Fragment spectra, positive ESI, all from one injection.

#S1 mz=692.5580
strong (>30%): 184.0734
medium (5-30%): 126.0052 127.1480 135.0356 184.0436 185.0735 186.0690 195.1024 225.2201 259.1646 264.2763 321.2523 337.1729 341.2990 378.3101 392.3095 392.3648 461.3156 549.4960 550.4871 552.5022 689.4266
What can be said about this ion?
ether phosphatidylcholine; PC O-30:0; C38H78NO7P; [M+H]+. RT 8.0 min.
Peaks: 552.5022: C34H66NO4+; 195.1024: C11H15O3+; 127.1480: C9H19+

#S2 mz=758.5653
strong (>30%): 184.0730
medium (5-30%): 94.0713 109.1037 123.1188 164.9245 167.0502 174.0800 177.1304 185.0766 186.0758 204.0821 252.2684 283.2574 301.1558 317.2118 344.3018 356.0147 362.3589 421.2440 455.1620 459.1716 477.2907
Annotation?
Level 3: PC 34:2 | C42H80NO8P | [M+H]+. RT 7.1 min.
Peaks: 317.2118: C20H29O3+; 301.1558: C15H26O4P+; 252.2684: C17H34N+; 204.0821: C15H10N+; 167.0502: C12H7O+

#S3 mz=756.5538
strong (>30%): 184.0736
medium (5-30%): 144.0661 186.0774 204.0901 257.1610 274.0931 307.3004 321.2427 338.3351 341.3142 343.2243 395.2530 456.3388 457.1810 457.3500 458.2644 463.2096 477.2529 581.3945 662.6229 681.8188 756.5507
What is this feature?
Level 3: PC 34:3 | C42H78NO8P | [M+H]+. RT 7.2 min.
Peaks: 756.5507: precursor; 343.2243: C15H36O6P+; 321.2427: C20H33O3+; 307.3004: C21H39O+; 144.0661: C6H10NO3+

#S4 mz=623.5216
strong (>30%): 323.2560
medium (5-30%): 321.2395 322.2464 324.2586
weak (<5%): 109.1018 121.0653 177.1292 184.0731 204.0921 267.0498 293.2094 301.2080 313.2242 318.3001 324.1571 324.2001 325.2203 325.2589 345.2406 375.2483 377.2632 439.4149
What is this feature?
The ion is C36H72NaO6+. RT 7.6 min.
Peaks: 323.2560: C18H36NaO3+; 321.2395: C18H34NaO3+

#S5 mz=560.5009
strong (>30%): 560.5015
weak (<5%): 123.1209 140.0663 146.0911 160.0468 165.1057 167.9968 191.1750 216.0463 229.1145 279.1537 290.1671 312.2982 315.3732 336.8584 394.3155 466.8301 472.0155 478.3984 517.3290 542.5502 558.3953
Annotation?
Unknown. RT 9.1 min.

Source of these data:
Organism: Homo sapiens sputum microbiota with fermented food microbes
Acquired on: maXis
Material: cystic fibrosis sputum
Treatment: co-culture with fermented food FF13
Title: CF Sputum vs. Food
